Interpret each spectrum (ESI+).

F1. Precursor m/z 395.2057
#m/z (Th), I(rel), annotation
125.096, 100.0, C8H13O+
97.101, 81.0, C7H13+
133.101, 71.5, C10H13+
107.085, 53.3, C8H11+
67.054, 51.0, C5H7+
189.112, 45.4, C9H17O4+
161.096, 44.0, C11H13O+
153.091, 43.2, C9H13O2+
109.101, 34.6, C8H13+
93.070, 22.2, C7H9+
ID: Best formula C21H30O7 as [M+H]+; not identified further. RT = 4.1 min

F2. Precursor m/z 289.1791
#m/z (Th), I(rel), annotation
289.180, 100.0, C18H25O3+ precursor
81.070, 29.4, C6H9+
271.168, 28.8, C18H23O2+ loss of H2O
133.101, 25.9, C10H13+
151.075, 24.0, C9H11O2+
67.054, 22.2, C5H7+
119.085, 18.9, C9H11+
91.054, 18.6, C7H7+
131.085, 17.2, C10H11+
161.096, 16.9, C11H13O+
ID: Level 3: related to the [M+H]+ ion of 8a-methyl-3,5-dimethylidene-dodecahydronaphtho[2,3-b]furan-2-one, C=C1C(=O)OC2CC3(C)CCCC(=C)C3CC12, with +C3H4O (+56.0262 Da). So [M+H]+ of C18H24O3. Treat the relationship as a lead only. RT = 4.2 min

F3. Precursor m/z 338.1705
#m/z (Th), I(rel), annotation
302.150, 100.0, C16H20N3O3+ loss of 2 H2O
136.051, 85.2, C6H6N3O+
320.160, 43.8, C16H22N3O4+ loss of H2O
152.057, 42.2, 
150.066, 33.9, C7H8N3O+
338.170, 21.4, C16H24N3O5+ precursor
148.050, 19.6, C7H6N3O+
84.081, 18.5, C5H10N+
176.046, 8.4, C8H6N3O2+
149.059, 5.2, C9H9O2+
ID: Ion formula C16H24N3O5+; adduct and structure open. RT = 2.6 min

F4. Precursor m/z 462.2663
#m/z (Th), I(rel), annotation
126.022, 100.0, C2H8NO3S+
462.268, 88.6, C26H40NO4S+ precursor
337.252, 79.0, C24H33O+
319.242, 52.7, C24H31+
209.132, 40.9, C16H17+
227.143, 27.9, C16H19O+
208.064, 26.2, C7H14NO4S+
159.117, 19.8, C12H15+
145.101, 19.7, C11H13+
199.148, 18.1, C15H19+
ID: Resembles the [M+H-H2O]+ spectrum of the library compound (CC(CCC(=O)NCCS(=O)(=O)O)C1CCC2C3CCC4CCCCC4(C)C3CC(O)C12C, m/z 466.2986); the precursor differs by -H4. That gives C26H40NO4S+. Treat the relationship as a lead only. RT = 6.9 min

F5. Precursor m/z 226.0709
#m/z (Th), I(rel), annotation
126.055, 100.0, C6H8NO2+
101.060, 69.5, C5H9O2+
108.044, 57.8, C6H6NO+
226.072, 47.4, C10H12NO5+ precursor
96.044, 40.7, C5H6NO+
116.071, 36.6, 
84.081, 35.3, 
55.055, 31.5, C4H7+
208.096, 31.3, 
70.065, 23.6, C4H8N+
ID: Ion formula C10H12NO5+; adduct and structure open. RT = 0.3 min

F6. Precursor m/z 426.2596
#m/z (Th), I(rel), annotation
426.259, 100.0, C21H36N3O6+ precursor
110.071, 48.7, C5H8N3+
380.255, 19.5, C20H34N3O4+ loss of CH2O2
156.077, 13.4, C6H10N3O2+
95.060, 7.9, C5H7N2+
84.081, 4.3, 
83.060, 3.4, C4H7N2+
70.065, 3.3, 
382.274, 2.3, 
318.674, 2.1, 
ID: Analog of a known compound (CC(C)=CCCC(C)CNC(Cc1cnc[nH]1)C(=O)O); mass difference +146.0579, +C6H10O4. Ion C21H36N3O6+, neutral C21H35N3O6. The formula is firmer than the structure. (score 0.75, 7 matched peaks). RT = 3.0 min

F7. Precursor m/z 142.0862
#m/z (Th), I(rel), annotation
72.081, 100.0, C4H10N+ loss of C3H2O2
120.024, 31.7, 
124.076, 18.0, C7H10NO+ loss of H2O
114.091, 10.9, C6H12NO+ loss of CO
118.967, 7.7, 
72.937, 7.6, 
97.008, 7.2, 
142.086, 7.0, C7H12NO2+ precursor
55.055, 6.7, C4H7+ loss of C3H5NO2
128.062, 5.9, 
ID: Ion formula C7H12NO2+; adduct and structure open. RT = 3.1 min

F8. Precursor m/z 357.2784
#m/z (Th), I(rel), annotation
95.085, 100.0, C7H11+
81.070, 80.1, C6H9+
109.101, 79.2, C8H13+
135.117, 78.7, C10H15+
136.120, 71.7, 
107.085, 65.1, C8H11+
148.120, 61.3, 
147.117, 61.2, C11H15+
161.132, 56.9, C12H17+
162.136, 56.6, 
ID: Ion formula C24H37O2+; adduct and structure open. RT = 5.2 min

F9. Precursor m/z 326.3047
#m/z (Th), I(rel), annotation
326.305, 100.0, C20H40NO2+ precursor
60.045, 61.8, C2H6NO+
67.055, 35.7, C5H7+
95.085, 33.6, C7H11+
266.283, 25.9, C18H36N+ loss of C2H4O2
83.086, 13.3, C6H11+
284.294, 13.1, C18H38NO+ loss of C2H2O
81.070, 13.0, C6H9+
97.101, 9.7, C7H13+
121.101, 8.0, C9H13+
ID: Ion formula C20H40NO2+; adduct and structure open. RT = 7.1 min

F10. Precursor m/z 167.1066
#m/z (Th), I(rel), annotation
121.101, 100.0, C9H13+ loss of CH2O2
107.085, 88.0, C8H11+ loss of C2H4O2
167.106, 64.9, C10H15O2+ precursor
149.096, 62.1, C10H13O+ loss of H2O
93.070, 56.8, C7H9+ loss of C3H6O2
79.054, 51.3, C6H7+ loss of C4H8O2
131.085, 48.8, C10H11+ loss of 2 H2O
84.960, 48.4, 
83.049, 35.4, C5H7O+ loss of C5H8O
67.055, 25.0, C5H7+
ID: Formula only (level 4): ion C10H15O2+; adduct uncertain. RT = 2.7 min

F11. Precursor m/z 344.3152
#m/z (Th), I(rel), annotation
326.305, 100.0, C20H40NO2+ loss of H2O
60.045, 77.3, C2H6NO+
266.284, 39.4, C18H36N+ loss of C2H6O3
95.085, 28.9, C7H11+
284.295, 28.0, C18H38NO+ loss of C2H4O2
81.070, 23.5, C6H9+
67.054, 14.0, C5H7+
109.101, 10.3, C8H13+
69.070, 9.4, C5H9+
327.309, 8.9, 
ID: Lipid Cer 20:0;O2 (C20H41NO3, [M+H]+); chains and positions are not fixed. RT = 7.0 min

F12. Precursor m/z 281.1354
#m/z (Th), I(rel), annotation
281.136, 100.0, C13H22NaO5+ precursor
95.085, 16.2, C7H11+
81.070, 13.6, C6H9+
67.054, 12.0, C5H7+
133.065, 7.1, C9H9O+
121.101, 5.6, C9H13+
109.101, 4.7, C8H13+
82.074, 4.5, 
96.089, 3.8, 
122.096, 3.5, 
ID: Ion formula C13H22NaO5+; adduct and structure open. This ion alone may not settle the call. RT = 4.3 min

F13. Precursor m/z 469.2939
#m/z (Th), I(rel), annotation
111.080, 100.0, C7H11O+
123.080, 56.4, C8H11O+
107.085, 14.3, C8H11+
121.101, 9.0, C9H13+
203.143, 8.1, C14H19O+
161.132, 7.5, C12H17+
147.117, 7.3, C11H15+
469.289, 7.2, C29H41O5+ precursor
205.159, 7.2, C14H21O+
119.085, 6.9, C9H11+
ID: Ion formula C29H41O5+; adduct and structure open. RT = 5.8 min

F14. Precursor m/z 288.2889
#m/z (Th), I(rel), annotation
288.289, 100.0, C17H38NO2+ precursor
106.086, 37.8, 
116.070, 19.7, 
88.075, 15.1, 
57.070, 8.6, C4H9+
70.065, 7.4, 
271.169, 7.2, 
253.194, 7.0, 
102.055, 6.6, 
95.085, 5.6, C7H11+
ID: Ion formula C17H38NO2+; adduct and structure open. RT = 5.2 min

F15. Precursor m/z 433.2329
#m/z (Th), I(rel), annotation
433.233, 100.0, C23H33N2O6+ precursor
72.081, 95.9, C4H10N+
149.060, 46.0, C9H9O2+
70.065, 23.7, C4H8N+
86.096, 9.1, C5H12N+
191.070, 8.4, C11H11O3+
285.111, 7.7, C17H17O4+
250.143, 7.2, C14H20NO3+
398.195, 7.1, C23H28NO5+ loss of H2O + NH3
415.221, 7.1, C23H31N2O5+ loss of H2O
ID: Ion formula C23H33N2O6+; adduct and structure open. RT = 2.4 min

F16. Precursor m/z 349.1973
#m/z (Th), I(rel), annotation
295.165, 100.0, C15H23N2O4+ loss of 3 H2O
150.091, 52.6, C9H12NO+
186.112, 40.7, C9H16NO3+
72.081, 31.3, C4H10N+
84.081, 16.1, C5H10N+
152.107, 13.6, C9H14NO+
86.096, 13.3, C5H12N+
70.065, 11.8, C4H8N+
105.070, 11.2, C8H9+
168.101, 11.1, C9H14NO2+
ID: Ion C15H29N2O7+, likely [M+H]+ of C15H28N2O7; structure open. RT = 0.5 min

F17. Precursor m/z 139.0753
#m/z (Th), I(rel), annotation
139.075, 100.0, C8H11O2+ precursor
93.070, 90.1, C7H9+ loss of CH2O2
74.097, 71.6, 
56.965, 68.4, 
97.065, 52.8, C6H9O+ loss of C2H2O
111.080, 37.7, C7H11O+ loss of CO
116.965, 35.9, 
79.054, 32.0, C6H7+ loss of C2H4O2
67.055, 32.0, C5H7+ loss of C3H4O2
95.049, 29.9, C6H7O+ loss of C2H4O
ID: Ion formula C8H11O2+; adduct and structure open. RT = 3.3 min

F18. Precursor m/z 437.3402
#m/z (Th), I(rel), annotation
437.342, 100.0, C30H45O2+ precursor
95.085, 91.2, C7H11+
107.085, 40.6, C8H11+
81.070, 36.0, C6H9+
159.117, 35.9, C12H15+
109.101, 35.4, C8H13+
419.332, 33.4, C30H43O+ loss of H2O
135.117, 33.2, C10H15+
121.101, 29.8, C9H13+
133.101, 29.4, C10H13+
ID: Ion formula C30H45O2+; adduct and structure open. RT = 6.1 min.
Structure candidates, most likely first: CC(=CCCC(C)C1CCC2(C)C3CCC4C(C)(C)C(=O)CCC4(C)C3=CCC12C)C(=O)O as [M+H-H2O]+, p=0.11; Mangiferonic acid, CC(=CCCC(C)C1CCC2(C)C3CCC4C(C)(C)C(=O)CCC45CC35CCC12C)C(=O)O as [M+H-H2O]+, p=0.08; Triptotriterpenic acid A, CC1(C(=O)O)CC(O)C2(C)CCC3(C)C(=CCC4C5(C)CCC(O)C(C)(C)C5CCC43C)C2C1 as [M+H-2H2O]+, p=0.04; not listed, p=0.77

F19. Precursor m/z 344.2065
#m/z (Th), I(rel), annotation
344.207, 100.0, C17H30NO6+ precursor
112.076, 34.3, C6H10NO+
84.081, 26.9, C5H10N+
101.060, 15.7, C5H9O2+
130.086, 15.4, C6H12NO2+
140.071, 7.3, C7H10NO2+
113.071, 6.9, 
290.173, 6.9, 
326.194, 6.8, 
149.096, 6.4, C10H13O+
ID: Best formula C17H29NO6 as [M+H]+; not identified further. RT = 2.5 min

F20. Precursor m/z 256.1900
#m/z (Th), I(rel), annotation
256.190, 100.0, C14H26NO3+ precursor
238.180, 18.1, C14H24NO2+ loss of H2O
220.169, 6.9, C14H22NO+ loss of 2 H2O
70.065, 1.4, C4H8N+
84.081, 1.4, C5H10N+
190.864, 1.2, 
129.138, 1.2, 
84.960, 1.1, 
52.973, 1.0, 
ID: Ion C14H26NO3+, likely [M+H]+ of C14H25NO3; structure open. RT = 2.1 min

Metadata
Source: Mus musculus
Acquired on: Q Exactive
Treatment: BBS (control)
Extract: methanol-water (1:1)
Latitude and longitude as deposited: 42.06 N, 87.67 W
Material: stool
Time: post stress
Strain: C57BL/6N
Method: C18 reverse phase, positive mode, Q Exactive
Sleep: ad libitum
Project: ONR Primary - Stool
Accession: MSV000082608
